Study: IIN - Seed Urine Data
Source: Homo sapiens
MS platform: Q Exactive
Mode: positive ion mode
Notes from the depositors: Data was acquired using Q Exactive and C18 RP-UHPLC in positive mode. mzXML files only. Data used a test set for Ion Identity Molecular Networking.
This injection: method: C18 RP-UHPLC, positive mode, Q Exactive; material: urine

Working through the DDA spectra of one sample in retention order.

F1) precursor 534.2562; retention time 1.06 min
106.0496 (6, C3H8NO3+), 146.0598 (16, C9H8NO+), 188.0705 (100, C11H10NO2+), 189.0735 (4), 205.0967 (30, C11H13N2O2+), 206.0448 (5, C10H8NO4+)
Ion formula C25H36N5O8+; adduct and structure open.

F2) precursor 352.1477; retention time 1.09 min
61.0400 (3), 84.0444 (4, C4H6NO+), 120.0806 (6, C8H10N+), 128.0317 (53, C3H7NNaO3+), 136.0757 (6, C8H10NO+), 141.0913 (2, C8H13O2+), 151.0757 (3, C9H11O2+), 165.0540 (2, C9H9O3+ (loss of C5H14N3NaO3)), 173.0627 (3), 182.0814 (5, C9H12NO3+ (loss of C5H11N2NaO3)), 219.1104 (14, C10H16N2NaO2+ (loss of C4H7NO4)), 224.0233 (7), 235.1075 (4, C12H15N2O3+ (loss of C2H8NNaO3)), 247.1056 (32, C11H16N2NaO3+ (loss of C3H7NO3)), 248.0338 (3), 265.1156 (7, C11H18N2NaO4+ (loss of C3H5NO2)), 290.1452 (3), 293.1118 (4, C14H17N2O5+ (loss of H6NNaO)), 334.1365 (15, C14H21N3NaO5+ (loss of H2O)), 352.1478 (100, C14H23N3NaO6+ (precursor))
Likely formula C14H23N3O6 ([M+Na]+, ion C14H23N3NaO6+).

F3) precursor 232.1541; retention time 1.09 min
55.0548 (6, C4H7+ (loss of C7H15NO4)), 61.0400 (28), 72.0810 (100, C4H10N+ (loss of C7H12O4)), 73.0843 (8), 84.0444 (9, C4H6NO+ (loss of C7H16O3)), 85.0284 (23, C4H5O2+ (loss of C7H17NO2)), 130.0498 (9, C5H8NO3+ (loss of C6H14O)), 132.1018 (6, C6H14NO2+ (loss of C5H8O2)), 137.0596 (14, C8H9O2+ (loss of C3H13NO2)), 144.0477 (24), 148.0598 (6, C5H10NO4+ (loss of C6H12)), 151.0753 (19, C9H11O2+ (loss of C2H11NO2)), 162.0581 (9), 168.0478 (6), 173.0809 (7, C8H13O4+ (loss of C3H9N)), 178.1223 (8, C11H16NO+ (loss of 3 H2O)), 179.0700 (7), 184.1329 (16, C10H18NO2+ (loss of CH4O2)), 196.1329 (18, C11H18NO2+ (loss of 2 H2O)), 197.0804 (7), 214.1436 (14, C11H20NO3+ (loss of H2O)), 232.1538 (10, C11H22NO4+ (precursor))
Ion formula C11H22NO4+; adduct and structure open.

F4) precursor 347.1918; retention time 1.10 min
60.0448 (17, C2H6NO+), 72.0810 (5, C4H10N+), 82.0651 (12, C5H8N+), 84.0444 (8, C4H6NO+), 85.0284 (7, C4H5O2+), 86.0965 (30, C5H12N+), 88.0393 (7, C3H6NO2+), 102.0910 (6, C5H12NO+), 106.0498 (100, C3H8NO3+), 125.0708 (7, C6H9N2O+), 129.0658 (5, C5H9N2O2+), 130.0497 (4), 141.0656 (4), 153.0547 (5, C8H9O3+ (loss of C6H18N4O3)), 195.0650 (5), 197.1283 (45, C10H17N2O2+ (loss of C4H10N2O4)), 225.1235 (12, C11H17N2O3+ (loss of C3H10N2O3)), 312.1548 (14, C14H22N3O5+ (loss of H2O + NH3)), 330.1653 (3)
Likely formula C14H23N3O6 ([M+NH4]+, ion C14H27N4O6+).
Possible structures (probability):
- 5% Gln-Ile-Ser, CCC(C)C(NC(=O)C(N)CCC(N)=O)C(=O)NC(CO)C(=O)O as [M+H]+
- 5% Gln-Leu-Ser, CC(C)CC(NC(=O)C(N)CCC(N)=O)C(=O)NC(CO)C(=O)O as [M+H]+
- 4% CC(C)CC(NC(=O)C1CCC(=O)N1)C(=O)NC(CO)C(=O)O as [M+NH4]+ (in silico)
- 86% something else

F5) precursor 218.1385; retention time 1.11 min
61.0400 (34), 72.0810 (48, C4H10N+ (loss of C6H10O4)), 86.0963 (21, C5H12N+ (loss of C5H8O4)), 98.0601 (14, C5H8NO+ (loss of C5H12O3)), 101.0233 (17, C4H5O3+ (loss of C6H15NO)), 109.1010 (30, C8H13+ (loss of C2H7NO4)), 130.9742 (16), 137.0960 (12, C9H13O+ (loss of CH7NO3)), 148.0005 (21), 153.0910 (13, C9H13O2+ (loss of CH7NO2)), 154.0860 (35, C8H12NO2+ (loss of C2H8O2)), 154.1225 (100, C9H16NO+ (loss of CH2O2 + H2O)), 156.0807 (13), 158.0598 (12), 158.0814 (13, C7H12NO3+ (loss of C3H8O)), 165.0907 (15, C10H13O2+ (loss of 2 H2O + NH3)), 172.0972 (19, C8H14NO3+ (loss of C2H6O)), 172.1331 (89, C9H18NO2+ (loss of CH2O2)), 177.9669 (15), 183.1018 (12, C10H15O3+ (loss of H2O + NH3)), 200.0921 (13), 200.1278 (36, C10H18NO3+ (loss of H2O))
Ion formula C10H20NO4+; adduct and structure open. Class: Carboxylic acids and derivatives.

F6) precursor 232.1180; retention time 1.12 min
57.0703 (44, C4H9+ (loss of C6H9NO5)), 61.0400 (33), 72.0810 (100, C4H10N+ (loss of C6H8O5)), 73.0843 (8), 84.0444 (29, C4H6NO+ (loss of C6H12O4)), 85.0284 (26, C4H5O2+ (loss of C6H13NO3)), 102.0548 (19, C4H8NO2+ (loss of C6H10O3)), 125.0961 (7, C8H13O+ (loss of C2H5NO4)), 130.0498 (51, C5H8NO3+ (loss of C5H10O2)), 137.0596 (12, C8H9O2+ (loss of C2H9NO3)), 144.0477 (19), 148.0603 (48, C5H10NO4+ (loss of C5H8O)), 151.0752 (17, C9H11O2+ (loss of CH7NO3)), 162.0579 (7), 171.1015 (12, C9H15O3+ (loss of CH3NO2)), 173.0811 (7, C8H13O4+ (loss of C2H5NO)), 178.1223 (9), 179.0707 (8, C10H11O3+ (loss of 2 H2O + NH3)), 184.1332 (18), 196.1330 (25), 197.0805 (7, C10H13O4+ (loss of H2O + NH3)), 214.1436 (17)
Likely formula C10H17NO5 ([M+H]+, ion C10H18NO5+). Class: Carboxylic acids and derivatives.
Possible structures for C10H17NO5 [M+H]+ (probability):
- 18% CC(C)CC(=O)NC(CCC(=O)O)C(=O)O
- 10% 2-(2-methylbutanoylamino)pentanedioic acid, CCC(C)C(=O)NC(CCC(=O)O)C(=O)O
- 72% something else

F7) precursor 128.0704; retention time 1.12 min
55.0547 (9, C4H7+ (loss of C2H3NO2)), 57.0340 (7, C3H5O+ (loss of C3H5NO)), 57.0451 (5), 67.0544 (6, C5H7+ (loss of CH3NO2)), 71.0494 (4, C4H7O+ (loss of C2H3NO)), 81.0337 (6, C5H5O+ (loss of CH5NO)), 81.0700 (20), 82.0652 (80, C5H8N+ (loss of CH2O2)), 83.0493 (12, C5H7O+ (loss of CH3NO)), 83.0604 (22), 84.0444 (13, C4H6NO+ (loss of C2H4O)), 84.0808 (28, C5H10N+ (loss of CO2)), 85.0649 (25, C5H9O+ (loss of HNCO)), 86.0601 (31, C4H8NO+ (loss of C2H2O)), 86.0965 (6), 100.0756 (31, C5H10NO+ (loss of CO)), 109.0282 (7), 109.0477 (4), 109.0648 (5), 110.0600 (27, C6H8NO+ (loss of H2O)), 111.0439 (10, C6H7O2+ (loss of NH3)), 128.0705 (100, C6H10NO2+ (precursor))
Ion formula C6H10NO2+; adduct and structure open.

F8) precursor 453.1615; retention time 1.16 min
70.0290 (39, C3H4NO+), 88.0393 (13, C3H6NO2+), 114.0662 (34, C4H8N3O+), 120.0807 (100, C8H10N+), 127.0502 (37, C5H7N2O2+), 129.0661 (7, C5H9N2O2+), 130.0655 (8, C9H8N+), 136.0754 (8, C8H10NO+), 145.0609 (54, C5H9N2O3+), 166.0863 (80, C9H12NO2+), 173.0557 (96, C6H9N2O4+), 181.0856 (8, C10H13O3+), 190.0499 (15, C10H8NO3+), 198.0864 (18, C8H12N3O3+), 199.0957 (8, C10H15O4+), 200.0713 (11, C12H10NO2+), 213.1236 (13, C10H17N2O3+), 235.1072 (15, C12H15N2O3+), 246.0762 (8, C13H12NO4+), 277.1544 (8, C15H21N2O3+ (loss of C4H4N2O6)), 281.1122 (42, C13H17N2O5+ (loss of C6H8N2O4)), 288.0818 (72, C10H14N3O7+ (loss of C9H11NO2))
Likely formula C19H24N4O9 ([M+H]+, ion C19H25N4O9+).
Possible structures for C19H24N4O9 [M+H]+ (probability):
- 7% NCC(=O)NC(CC(=O)O)C(=O)NC(CC(=O)O)C(=O)NC(Cc1ccccc1)C(=O)O (in silico)
- 4% NC(CC(=O)O)C(=O)NCC(=O)NC(CC(=O)O)C(=O)NC(Cc1ccccc1)C(=O)O (in silico)
- 89% something else

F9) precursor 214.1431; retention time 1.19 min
61.0400 (10), 72.0810 (33, C4H10N+ (loss of C7H10O3)), 81.0699 (9, C6H9+ (loss of C5H11NO3)), 89.9637 (18), 93.0698 (15, C7H9+ (loss of C4H11NO3)), 95.0854 (9, C7H11+ (loss of C4H9NO3)), 109.0645 (13, C7H9O+ (loss of C4H11NO2)), 110.0964 (19, C7H12N+ (loss of C4H8O3)), 111.0803 (32, C7H11O+ (loss of C4H9NO2)), 123.0803 (10, C8H11O+ (loss of C3H9NO2)), 128.1069 (100, C7H14NO+ (loss of C4H6O2)), 131.9852 (11), 137.0597 (25, C8H9O2+ (loss of C3H11NO)), 149.9958 (20), 151.0749 (15, C9H11O2+ (loss of C2H9NO)), 155.0704 (20, C8H11O3+ (loss of C3H9N)), 156.1015 (11, C8H14NO2+ (loss of C3H6O)), 170.1174 (46, C9H16NO2+ (loss of C2H4O)), 170.1541 (31, C10H20NO+ (loss of CO2)), 174.1127 (24, C8H16NO3+ (loss of C3H4)), 180.1016 (7, C10H14NO2+ (loss of CH6O)), 198.1122 (17, C10H16NO3+ (loss of CH4))
Ion formula C11H20NO3+; adduct and structure open.

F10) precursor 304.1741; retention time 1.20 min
60.0812 (23, C3H10N+), 69.0701 (10, C5H9+), 85.0284 (100, C4H5O2+), 86.0316 (6), 86.0964 (6, C5H12N+), 97.0647 (9, C6H9O+), 114.0662 (6), 115.0753 (12, C6H11O2+ (loss of C8H15NO4)), 125.0595 (22, C7H9O2+ (loss of C7H17NO4)), 143.0702 (45, C7H11O3+ (loss of C7H15NO3)), 144.1018 (6, C7H14NO2+ (loss of C7H12O4)), 145.0968 (6), 161.0807 (19, C7H13O4+ (loss of C7H13NO2)), 173.0918 (4), 199.0962 (14, C10H15O4+ (loss of C4H11NO2)), 227.0912 (9, C11H15O5+ (loss of C3H11NO)), 229.0732 (10), 244.0271 (16), 245.1016 (25, C11H17O6+ (loss of C3H9N)), 268.0274 (6), 286.0370 (6), 304.1744 (95, C14H26NO6+ (precursor))
[M+H]+ of CAR 7:1;O2, C14H25NO6 (rule-based lipid annotation).

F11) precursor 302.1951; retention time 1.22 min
60.0812 (13, C3H10N+), 81.0700 (21, C6H9+), 84.0444 (8, C4H6NO+), 85.0284 (100, C4H5O2+), 95.0854 (14, C7H11+), 114.0661 (8), 123.0803 (13, C8H11O+ (loss of C7H17NO4)), 127.0752 (5, C7H11O2+ (loss of C8H17NO3)), 129.0656 (5), 130.0498 (14, C5H8NO3+ (loss of C10H20O2)), 137.0596 (11, C8H9O2+ (loss of C7H19NO3)), 138.0627 (3), 141.0907 (6, C8H13O2+ (loss of C7H15NO3)), 144.1016 (4, C7H14NO2+ (loss of C8H14O3)), 147.0764 (4), 154.0864 (4, C8H12NO2+ (loss of C7H16O3)), 172.0967 (3), 225.1123 (11, C12H17O4+ (loss of C3H11NO)), 302.1949 (69, C15H28NO5+ (precursor))
Fragments are those of a acylcarnitine. Mass fits CAR 8:1;O, C15H27NO5, as [M+H]+.

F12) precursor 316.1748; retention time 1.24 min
60.0811 (15, C3H10N+), 81.0699 (12, C6H9+), 84.0808 (4, C5H10N+), 85.0284 (100, C4H5O2+), 85.0647 (5, C5H9O+), 86.0965 (17, C5H12N+), 109.0647 (18, C7H9O+), 127.0752 (7, C7H11O2+ (loss of C8H15NO4)), 137.0596 (33, C8H9O2+ (loss of C7H17NO4)), 144.1017 (5, C7H14NO2+ (loss of C8H12O4)), 149.0596 (16, C9H9O2+ (loss of C6H17NO4)), 155.0701 (32, C8H11O3+ (loss of C7H15NO3)), 159.0651 (12, C7H11O4+ (loss of C8H15NO2)), 173.0809 (10, C8H13O4+ (loss of C7H13NO2)), 176.0916 (12, C7H14NO4+ (loss of C8H12O2)), 185.0556 (7), 188.0676 (6), 215.0222 (5), 216.1230 (46, C10H18NO4+ (loss of C5H8O2)), 239.0913 (8, C12H15O5+ (loss of C3H11NO)), 257.1016 (9, C12H17O6+ (loss of C3H9N)), 316.1748 (77, C15H26NO6+ (precursor))
acylcarnitine; CAR 8:2;O2; C15H25NO6; [M+H]+. Only the carbons, unsaturation and extra oxygens of the chain are known.

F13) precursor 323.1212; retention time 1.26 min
69.0338 (7, C4H5O+), 87.0441 (11, C4H7O2+), 111.0441 (6, C6H7O2+), 121.0282 (7, C7H5O2+), 123.0531 (8, C4H8N2NaO+), 144.0807 (100, C10H10N+ (loss of C3H10NNaO6)), 145.0845 (5), 152.0320 (6, C5H7NNaO3+ (loss of C8H13NO3)), 156.0804 (8, C11H10N+ (loss of C2H10NNaO6)), 174.0757 (5, C7H12NO4+ (loss of C6H8NNaO2)), 185.1071 (31, C12H13N2+ (loss of CH7NaO6)), 190.0724 (21), 195.0627 (17, C8H12NaO4+ (loss of C5H8N2O2)), 236.0883 (11, C10H15NNaO4+ (loss of C3H5NO2)), 254.0986 (6), 276.1227 (11), 278.0984 (7), 280.0782 (5, C11H15NNaO6+ (loss of C2H5N)), 288.1208 (10), 305.1484 (17), 306.0932 (14), 323.1214 (64, C13H20N2NaO6+ (precursor))
Likely formula C13H20N2O6 ([M+Na]+, ion C13H20N2NaO6+). Class: Carboxylic acids and derivatives.

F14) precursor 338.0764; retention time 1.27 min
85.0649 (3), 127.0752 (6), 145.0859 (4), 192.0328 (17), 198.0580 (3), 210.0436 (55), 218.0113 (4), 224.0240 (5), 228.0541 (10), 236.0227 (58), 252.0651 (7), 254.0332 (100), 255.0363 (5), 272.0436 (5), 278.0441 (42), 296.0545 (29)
No annotation.

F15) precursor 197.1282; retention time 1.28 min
70.0653 (10, C4H8N+ (loss of C6H9NO2)), 84.0808 (28, C5H10N+ (loss of C5H7NO2)), 105.0335 (5, C7H5O+ (loss of C3H12N2O)), 108.0443 (5, C6H6NO+ (loss of C4H11NO)), 130.0862 (14, C6H12NO2+ (loss of C4H5N)), 134.0963 (100, C9H12N+ (loss of CH5NO2)), 135.0999 (5), 136.0756 (5, C8H10NO+ (loss of C2H7NO)), 150.0549 (4), 151.0866 (3), 156.0477 (4), 169.1333 (4, C9H17N2O+ (loss of CO)), 197.1286 (36, C10H17N2O2+ (precursor))
Ion formula C10H17N2O2+; adduct and structure open. Class: Carboxylic acids and derivatives.

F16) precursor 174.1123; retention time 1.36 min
57.0703 (16, C4H9+ (loss of C4H7NO3)), 72.0446 (5, C3H6NO+ (loss of C5H10O2)), 74.0966 (5, C4H12N+ (loss of C4H4O3)), 86.0965 (13, C5H12N+ (loss of C3H4O3)), 100.0392 (63, C4H6NO2+ (loss of C4H10O)), 128.1067 (4), 146.0600 (6), 156.1019 (100, C8H14NO2+ (loss of H2O)), 157.1055 (5), 174.1129 (5, C8H16NO3+ (precursor))
Likely formula C8H15NO3 ([M+H]+, ion C8H16NO3+).
Possible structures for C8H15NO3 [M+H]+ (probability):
- 10% 4-(butylamino)-4-oxobutanoic acid, CCCCNC(=O)CCC(=O)O
- 90% something else

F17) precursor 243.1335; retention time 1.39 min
69.0701 (17, C5H9+ (loss of C6H10N2O4)), 83.0604 (7, C4H7N2+ (loss of C7H12O4)), 84.0444 (22, C4H6NO+ (loss of C7H13NO3)), 84.0808 (4), 85.0284 (19, C4H5O2+ (loss of C7H14N2O2)), 97.0646 (9, C6H9O+ (loss of C5H10N2O3)), 101.0708 (8, C4H9N2O+ (loss of C7H10O3)), 114.0913 (14, C6H12NO+ (loss of C5H7NO3)), 129.0657 (19, C5H9N2O2+ (loss of C6H10O2)), 130.0498 (100, C5H8NO3+ (loss of C6H11NO)), 131.0526 (7), 147.0763 (24, C5H11N2O3+ (loss of C6H8O)), 150.0549 (3), 185.0806 (5, C9H13O4+ (loss of C2H6N2)), 196.0603 (5), 202.0472 (27), 212.0851 (5), 226.1072 (10, C11H16NO4+ (loss of NH3)), 243.1346 (11, C11H19N2O4+ (precursor))
Likely formula C11H18N2O4 ([M+H]+, ion C11H19N2O4+). Class: Carboxylic acids and derivatives.

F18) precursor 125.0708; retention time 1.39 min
55.0182 (2, C3H3O+ (loss of C3H6N2)), 55.0547 (2, C4H7+ (loss of C2H2N2O)), 56.0500 (2, C3H6N+ (loss of C3H3NO)), 79.0543 (2), 80.0496 (7, C5H6N+ (loss of CH3NO)), 81.0336 (4, C5H5O+ (loss of CH4N2)), 81.0699 (2), 82.0652 (6, C5H8N+ (loss of HNCO)), 83.0492 (2, C5H7O+ (loss of CH2N2)), 83.0603 (2, C4H7N2+ (loss of C2H2O)), 84.0444 (5, C4H6NO+ (loss of C2H3N)), 84.0808 (2), 84.9597 (2), 95.0604 (2, C5H7N2+ (loss of CH2O)), 96.0443 (4, C5H6NO+ (loss of CH3N)), 96.0681 (22), 97.0760 (41, C5H9N2+ (loss of CO)), 98.0598 (3, C5H8NO+ (loss of HCN)), 107.0603 (2, C6H7N2+ (loss of H2O)), 108.0443 (17, C6H6NO+ (loss of NH3)), 108.0805 (2), 125.0708 (100, C6H9N2O+ (precursor))
Ion formula C6H9N2O+; adduct and structure open.

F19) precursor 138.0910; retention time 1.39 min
55.0547 (4, C4H7+ (loss of C4H5NO)), 67.0545 (10, C5H7+ (loss of C3H5NO)), 81.0699 (5, C6H9+ (loss of C2H3NO)), 82.0652 (7, C5H8N+ (loss of C3H4O)), 83.0492 (6, C5H7O+ (loss of C3H5N)), 91.0541 (6, C7H7+ (loss of CH5NO)), 93.0697 (18, C7H9+ (loss of CH3NO)), 94.0650 (8, C6H8N+ (loss of C2H4O)), 95.0489 (10, C6H7O+ (loss of C2H5N)), 95.0729 (10), 95.0855 (7, C7H11+ (loss of HNCO)), 96.0442 (8, C5H6NO+ (loss of C3H6)), 97.0283 (13), 110.0601 (21, C6H8NO+ (loss of C2H4)), 110.0963 (29, C7H12N+ (loss of CO)), 120.0441 (6), 120.0806 (15, C8H10N+ (loss of H2O)), 121.0395 (26), 121.0647 (16, C8H9O+ (loss of NH3)), 121.0759 (5), 122.0599 (19, C7H8NO+ (loss of CH4)), 138.0912 (100, C8H12NO+ (precursor))
Ion formula C8H12NO+; adduct and structure open.

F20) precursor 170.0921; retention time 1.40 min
67.0545 (13, C5H7+ (loss of C2H5N3O2)), 70.0654 (11, C4H8N+ (loss of C3H4N2O2)), 95.0126 (30, C5H3O2+ (loss of C2H9N3)), 95.0491 (16, C6H7O+ (loss of CH5N3O)), 96.0681 (48), 97.0649 (14, C6H9O+ (loss of CH3N3O)), 97.0760 (16, C5H9N2+ (loss of C2H3NO2)), 100.0756 (25, C5H10NO+ (loss of C2H2N2O)), 105.0333 (15), 109.0760 (67, C6H9N2+ (loss of CH3NO2)), 111.0439 (13, C6H7O2+ (loss of CH5N3)), 123.0551 (8, C6H7N2O+ (loss of CH5NO)), 124.0392 (13, C6H6NO2+ (loss of CH6N2)), 124.0757 (19), 124.0868 (64, C6H10N3+ (loss of CH2O2)), 125.0597 (14), 125.0707 (11, C6H9N2O+ (loss of CH3NO)), 126.1024 (29, C6H12N3+ (loss of CO2)), 128.0705 (8, C6H10NO2+ (loss of CH2N2)), 151.0865 (8), 152.0706 (13), 170.0924 (100, C7H12N3O2+ (precursor))
Likely formula C7H11N3O2 ([M+H]+, ion C7H12N3O2+).
Possible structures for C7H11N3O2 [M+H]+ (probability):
- 43% 3-methylhistidine, Cn1cncc1CC(N)C(=O)O
- 11% 1-Methyl-L-histidine, Cn1cnc(CC(N)C(=O)O)c1
- 46% something else

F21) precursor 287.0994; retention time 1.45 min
60.0812 (2, C3H10N+), 84.0446 (1, C4H6NO+), 85.0285 (3, C4H5O2+), 85.0648 (13, C5H9O+), 123.0528 (16, C4H8N2NaO+ (loss of C9H8O3)), 124.0367 (1, C4H7NNaO2+ (loss of C9H9NO2)), 129.0659 (2, C5H9N2O2+ (loss of C8H7NaO2)), 130.0497 (4, C5H8NO3+ (*C(CCC(N)=O)C(=O)O)), 145.0858 (1, C7H13O3+ (loss of C6H3N2NaO)), 147.0762 (1, C5H11N2O3+ (*NC(CCC(N)=O)C(=O)O)), 151.0478 (7, C5H8N2NaO2+ (loss of C8H8O2)), 152.0318 (8, C5H7NNaO3+ (loss of C8H9NO)), 159.0414 (2, C8H8NaO2+ (loss of C5H8N2O2)), 169.0583 (7, C5H10N2NaO3+ (loss of C8H6O)), 181.1332 (1), 199.1440 (1), 229.1069 (2), 242.0780 (4, C12H13NNaO3+ (loss of CH3NO)), 243.1330 (1), 270.0732 (20, C13H13NNaO4+ (loss of NH3)), 271.0771 (1), 287.0996 (100, C13H16N2NaO4+ (precursor))
Best structure, with high confidence: Phenylacetylglutamine, NC(=O)CCC(NC(=O)Cc1ccccc1)C(=O)O (C13H16N2O4, [M+Na]+). Class: Carboxylic acids and derivatives.
Possible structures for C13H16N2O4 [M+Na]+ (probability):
- 92% Phenylacetylglutamine, NC(=O)CCC(NC(=O)Cc1ccccc1)C(=O)O
- 8% something else

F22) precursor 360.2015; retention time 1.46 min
60.0812 (11, C3H10N+), 85.0284 (49, C4H5O2+), 105.0334 (59, C7H5O+), 106.0366 (6), 107.0855 (13, C8H11+), 118.0651 (7, C8H8N+), 125.0956 (10, C8H13O+), 138.0913 (4, C8H12NO+), 153.0909 (41, C9H13O2+), 158.0960 (4, C11H12N+), 180.0655 (15, C9H10NO3+ (loss of C8H20O4)), 181.0688 (4), 183.1492 (8), 198.1125 (4, C10H16NO3+ (loss of C7H14O4)), 199.0969 (6, C10H15O4+ (loss of C7H15NO3)), 237.1116 (16), 238.0532 (5), 255.1224 (15, C13H19O5+ (loss of C4H11NO2)), 274.0513 (4), 314.1952 (32, C16H28NO5+ (loss of CH2O2)), 328.1756 (4, C16H26NO6+ (loss of CH4O)), 360.2017 (100, C17H30NO7+ (precursor))
Likely formula C17H29NO7 ([M+H]+, ion C17H30NO7+). Class: Fatty Acyls.

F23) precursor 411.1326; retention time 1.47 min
73.0286 (9, C3H5O2+), 94.0651 (17, C6H8N+), 106.0649 (7, C7H8N+), 108.0443 (35, C6H6NO+), 114.0666 (5, C4H8N3O+), 118.0650 (9, C8H8N+), 120.0806 (4, C8H10N+), 124.0390 (16, C6H6NO2+), 124.0868 (35, C6H10N3+), 130.0499 (12, C5H8NO3+), 136.0756 (3, C8H10NO+), 147.0762 (7, C5H11N2O3+), 147.1124 (7, C6H15N2O2+), 156.0113 (10, C6H6NO2S+), 204.0435 (62), 208.0962 (12, C11H14NO3+), 213.1226 (7, C10H17N2O3+ (loss of C7H6N2O3S)), 217.0821 (7, C8H13N2O5+ (loss of C9H10N2OS)), 224.0919 (16, C11H14NO4+ (loss of C6H9N3O2S)), 279.0899 (6), 288.0523 (15), 411.1326 (100, C17H23N4O6S+ (precursor))
Likely formula C17H22N4O6S ([M+H]+, ion C17H23N4O6S+). Class: Benzene and substituted derivatives.
Possible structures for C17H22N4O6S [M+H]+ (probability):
- 22% Cc1cc(C)nc(NS(=O)(=O)c2ccc(NC3OCC(O)C(O)C3O)cc2)n1 (in silico)
- 78% something else

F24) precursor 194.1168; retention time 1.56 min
58.0656 (14, C3H8N+ (loss of C8H8O2)), 61.0400 (10), 70.0654 (13, C4H8N+ (loss of C7H8O2)), 89.0596 (10), 89.9635 (3), 91.0541 (10, C7H7+ (loss of C4H9NO2)), 98.0599 (7, C5H8NO+ (loss of C6H8O)), 105.0333 (7, C7H5O+ (loss of C4H11NO)), 107.0493 (3, C7H7O+ (loss of C4H9NO)), 120.0442 (14, C7H6NO+ (loss of C4H10O)), 120.0809 (2, C8H10N+ (loss of C3H6O2)), 133.1011 (9, C10H13+ (loss of CH3NO2)), 135.0441 (50, C8H7O2+ (loss of C3H9N)), 137.0709 (2), 147.0635 (5), 148.0755 (5, C9H10NO+ (loss of C2H6O)), 149.0598 (6, C9H9O2+ (loss of C2H7N)), 149.9954 (2), 152.0701 (3, C8H10NO2+ (loss of C3H6)), 153.0544 (6), 166.0978 (2), 194.1174 (100, C11H16NO2+ (precursor))
Ion formula C11H16NO2+; adduct and structure open.
Possible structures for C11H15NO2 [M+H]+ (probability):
- 14% Butyl 4-aminobenzoate, CCCCOC(=O)c1ccc(N)cc1
- 86% something else

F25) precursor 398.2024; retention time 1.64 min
71.0494 (16, C4H7O+), 81.0700 (19, C6H9+), 85.0283 (6, C4H5O2+), 107.0853 (9, C8H11+), 109.1011 (14, C8H13+), 113.0235 (5, C5H5O3+), 123.1167 (21, C9H15+), 130.0498 (6), 131.0335 (3), 139.1120 (5, C9H15O+), 141.0181 (19, C6H5O4+), 151.1116 (50, C10H15O+), 157.1224 (7, C9H17O2+), 159.0286 (5, C6H7O5+), 169.1221 (100, C10H17O2+), 187.1325 (32, C10H19O3+), 363.1654 (24, C16H27O9+ (loss of H2O + NH3))
Likely formula C16H28O10 ([M+NH4]+, ion C16H32NO10+).
